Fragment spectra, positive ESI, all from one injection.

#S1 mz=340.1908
74.0973 [29] <C4H12N+>; 114.0913 [8] <C6H12NO+>; 132.1391 [6] <C7H18NO+>; 148.8826 [6]; 166.0496 [5] <C8H8NO3+>
181.0648 [100] <C13H9O+>; 195.1160 [13]; 198.0915 [13] <C13H12NO+>; 308.1619 [8]
ID: The ion is C21H26NO3+. RT 583 s.

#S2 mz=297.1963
57.0708 [6] <C4H9+>; 67.0550 [7] <C5H7+>; 69.0703 [6] <C5H9+>; 81.0706 [8] <C6H9+>; 83.0860 [6] <C6H11+>
93.0706 [8] <C7H9+>; 109.1010 [8] <C8H13+>; 119.0862 [7] <C9H11+>; 123.1177 [7] <C9H15+>; 127.0755 [14]
145.1028 [6]; 148.0757 [37] <C9H10NO+>; 169.1003 [6]; 176.1068 [36] <C11H14NO+>; 181.1016 [6] <C14H13+>
207.1174 [7] <C16H15+ loss of C3H10N2O>; 237.1282 [7] <C17H17O+ loss of C2H8N2>; 253.1334 [82] <C16H17N2O+ loss of C3H8>; 253.1606 [8]; 268.1571 [35] <C17H20N2O+•>
279.1396 [9]; 297.1956 [100] <C19H25N2O+ (precursor)>
ID: C19H25N2O+; most likely C19H24N2O as [M+H]+. No structure assigned. RT 566 s.
Ranked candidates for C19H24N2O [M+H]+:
- [4-(diethylamino)phenyl]-[4-(ethylamino)phenyl]methanone, CCNc1ccc(C(=O)c2ccc(N(CC)CC)cc2)cc1: 0.30
- none of these: 0.70

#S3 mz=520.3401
57.0706 [13] <C4H9+>; 74.0970 [100] <C4H12N+>; 86.0969 [12] <C5H12N+>; 104.1075 [34] <C5H14NO+>; 143.0845 [4]
184.0733 [43] <C5H15NO4P+>; 303.3246 [5]; 333.0417 [5]
ID: Fragments are those of a lysophosphatidylcholine. Mass fits LPC 18:2, C26H50NO7P, as [M+H]+. RT 576 s.

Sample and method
Source given for the study: environmental samples
MS platform: Q Exactive
Preparation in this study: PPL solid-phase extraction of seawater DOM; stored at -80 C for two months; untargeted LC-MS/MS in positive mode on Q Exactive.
Run details: setting: CTD cast seawater; material: seawater dissolved organic matter (PPL extract); method: LC-MS/MS positive mode, Q Exactive
Project: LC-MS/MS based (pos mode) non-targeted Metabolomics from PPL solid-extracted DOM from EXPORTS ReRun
Keywords: dom, EXPORTS, Marine Metabolomics
